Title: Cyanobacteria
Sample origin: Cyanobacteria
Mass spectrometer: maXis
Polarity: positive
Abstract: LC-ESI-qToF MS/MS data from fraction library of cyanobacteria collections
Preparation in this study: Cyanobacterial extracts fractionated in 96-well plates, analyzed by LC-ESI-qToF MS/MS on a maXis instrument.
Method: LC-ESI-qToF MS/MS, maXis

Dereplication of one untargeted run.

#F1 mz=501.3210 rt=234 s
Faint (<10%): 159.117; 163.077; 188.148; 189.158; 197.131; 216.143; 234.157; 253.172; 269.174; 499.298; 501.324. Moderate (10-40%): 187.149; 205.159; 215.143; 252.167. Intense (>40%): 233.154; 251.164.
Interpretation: Ion formula C30H45O6+; adduct and structure open.
Assigned peaks: 187.149 C14H19+; 205.159 C14H21O+; 215.143 C15H19O+; 233.154 C15H21O2+; 251.164 C15H23O3+; 501.324 C30H45O6+ (precursor)

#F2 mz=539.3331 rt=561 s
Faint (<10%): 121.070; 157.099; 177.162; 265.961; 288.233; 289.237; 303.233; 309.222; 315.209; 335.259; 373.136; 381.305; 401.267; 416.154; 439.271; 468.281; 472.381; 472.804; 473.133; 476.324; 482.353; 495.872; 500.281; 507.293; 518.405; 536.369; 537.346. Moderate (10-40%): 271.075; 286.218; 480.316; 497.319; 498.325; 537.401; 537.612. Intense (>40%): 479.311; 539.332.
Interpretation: Ion formula C31H48NaO6+; adduct and structure open.
Assigned peaks: 289.237 C16H33O4+; 479.311 C29H44NaO4+ loss of C2H4O2; 497.319 C29H46NaO5+ loss of C2H2O; 539.332 C31H48NaO6+ (precursor)

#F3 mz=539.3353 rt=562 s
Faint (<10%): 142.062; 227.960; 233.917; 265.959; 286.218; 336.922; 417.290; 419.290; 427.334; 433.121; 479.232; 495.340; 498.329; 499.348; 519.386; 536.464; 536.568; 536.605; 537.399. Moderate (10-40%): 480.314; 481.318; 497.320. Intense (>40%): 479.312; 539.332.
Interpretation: Ion formula C31H48NaO6+; adduct and structure open.
Structure candidates for C31H48O6 [M+Na]+, most likely first: Fusidic acid, CC(=O)OC1CC2(C)C(CC(O)C3C4(C)CCC(O)C(C)C4CCC32C)C1=C(CCC=C(C)C)C(=O)O, p=24%; other, p=76%
Assigned peaks: 479.312 C29H44NaO4+ loss of C2H4O2; 497.320 C29H46NaO5+ loss of C2H2O; 539.332 C31H48NaO6+ (precursor)

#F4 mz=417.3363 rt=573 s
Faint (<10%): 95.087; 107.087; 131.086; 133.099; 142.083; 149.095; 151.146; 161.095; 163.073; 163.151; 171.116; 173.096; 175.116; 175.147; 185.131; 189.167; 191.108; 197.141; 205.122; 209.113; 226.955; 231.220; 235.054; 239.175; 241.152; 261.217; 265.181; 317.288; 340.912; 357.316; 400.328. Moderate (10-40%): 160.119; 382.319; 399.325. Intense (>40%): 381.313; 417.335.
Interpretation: Ion formula C27H45O3+; adduct and structure open.
Structure candidates for C27H44O3 [M+H]+, most likely first: Secalciferol, C=C1CCC(O)CC1=CC=C1CCCC2(C)C1CCC2C(C)CCC(O)C(C)(C)O, p=9%; 5alpha,8alpha-epidioxycholest-6-en-3beta-ol, CC(C)CCCC(C)C1CCC2C1(C)CCC1C23C=CC2(CC(O)CCC12C)OO3, p=8%; Tacalcitol, C=C1C(=CC=C2CCCC3(C)C2CCC3C(C)CCC(O)C(C)C)CC(O)CC1O, p=7%; other, p=76%
Assigned peaks: 95.087 C7H11+; 107.087 C8H11+; 131.086 C10H11+; 133.099 C10H13+; 149.095 C10H13O+; 151.146 C11H19+; 161.095 C11H13O+; 171.116 C13H15+; 173.096 C12H13O+; 175.147 C13H19+; 185.131 C14H17+; 191.108 C12H15O2+; 205.122 C13H17O2+; 265.181 C16H25O3+; 357.316 C25H41O+ loss of C2H4O2; 381.313 C27H41O+ loss of 2 H2O; 399.325 C27H43O2+ loss of H2O; 417.335 C27H45O3+ (precursor)

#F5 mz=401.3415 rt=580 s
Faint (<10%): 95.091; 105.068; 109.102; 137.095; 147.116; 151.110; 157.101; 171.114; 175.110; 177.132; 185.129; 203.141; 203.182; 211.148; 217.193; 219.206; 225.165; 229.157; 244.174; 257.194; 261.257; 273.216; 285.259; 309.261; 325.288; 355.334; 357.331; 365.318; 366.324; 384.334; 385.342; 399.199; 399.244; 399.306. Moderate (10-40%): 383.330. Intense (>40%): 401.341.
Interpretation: Ion formula C27H45O2+; adduct and structure open. Likely class: Steroids and steroid derivatives.
Structure candidates, most likely first: alfacalcidol, C=C1C(=CC=C2CCCC3(C)C2CCC3C(C)CCCC(C)C)CC(O)CC1O as [M+H]+, p=19%; 7alpha,25-dihydroxycholesterol, CC(CCCC(C)(C)O)C1CCC2C3C(O)C=C4CC(O)CCC4(C)C3CCC12C as [M+H-H2O]+, p=5%; cholestan-6-oxo-3,5-diol (LMST01010126), CC(C)CCCC(C)C1CCC2C3CC(=O)C4(O)CC(O)CCC4(C)C3CCC12C as [M+H-H2O]+, p=4%; other, p=72%
Assigned peaks: 105.068 C8H9+; 109.102 C8H13+; 137.095 C9H13O+; 147.116 C11H15+; 151.110 C10H15O+; 157.101 C12H13+; 175.110 C12H15O+; 203.141 C14H19O+; 211.148 C16H19+; 217.193 C16H25+; 229.157 C16H21O+; 261.257 C19H33+; 285.259 C21H33+; 325.288 C24H37+ loss of C3H8O2; 355.334 C26H43+ loss of CH2O2; 365.318 C27H41+ loss of 2 H2O; 383.330 C27H43O+ loss of H2O; 401.341 C27H45O2+ (precursor)

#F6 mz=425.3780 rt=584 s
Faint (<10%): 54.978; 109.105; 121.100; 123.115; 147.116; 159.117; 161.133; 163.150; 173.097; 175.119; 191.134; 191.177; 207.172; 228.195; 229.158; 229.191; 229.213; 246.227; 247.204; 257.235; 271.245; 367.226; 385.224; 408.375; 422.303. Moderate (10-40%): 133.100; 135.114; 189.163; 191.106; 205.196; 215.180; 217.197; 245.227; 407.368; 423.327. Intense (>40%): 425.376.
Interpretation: Ion formula C30H49O+; adduct and structure open.
Structure candidates, most likely first: Protopanaxadiol, CC(C)=CCCC(C)(O)C1CCC2(C)C1C(O)CC1C3(C)CCC(O)C(C)(C)C3CCC12C as [M+H-2H2O]+, p=16%; 24-hydroxy-beta-amyrin, CC1(C)CCC2(C)CCC3(C)C(=CCC4C5(C)CCC(O)C(C)(CO)C5CCC43C)C2C1 as [M+H-H2O]+, p=5%; Daturadiol, CC1(C)CCC2(C)CCC3(C)C(=CCC4C5(C)CCC(O)C(C)(C)C5C(O)CC43C)C2C1 as [M+H-H2O]+, p=4%; 11alpha-hydroxy-beta-amyrin, CC1(C)CCC2(C)CCC3(C)C(=CC(O)C4C5(C)CCC(O)C(C)(C)C5CCC43C)C2C1 as [M+H-H2O]+, p=3%; other, p=72%
Assigned peaks: 121.100 C9H13+; 133.100 C10H13+; 147.116 C11H15+; 159.117 C12H15+; 161.133 C12H17+; 163.150 C12H19+; 173.097 C12H13O+; 189.163 C14H21+; 191.177 C14H23+; 205.196 C15H25+; 207.172 C14H23O+; 215.180 C16H23+; 217.197 C16H25+; 229.158 C16H21O+; 245.227 C18H29+; 247.204 C17H27O+; 271.245 C20H31+; 407.368 C30H47+ loss of H2O; 425.376 C30H49O+ (precursor)

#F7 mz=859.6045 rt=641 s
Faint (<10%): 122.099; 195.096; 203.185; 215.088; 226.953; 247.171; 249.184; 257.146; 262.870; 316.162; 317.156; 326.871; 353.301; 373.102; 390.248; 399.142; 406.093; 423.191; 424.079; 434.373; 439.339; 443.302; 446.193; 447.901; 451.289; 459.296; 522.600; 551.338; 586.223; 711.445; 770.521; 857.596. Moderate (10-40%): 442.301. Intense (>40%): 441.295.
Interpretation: Ion formula C52H84NaO8+; adduct and structure open.
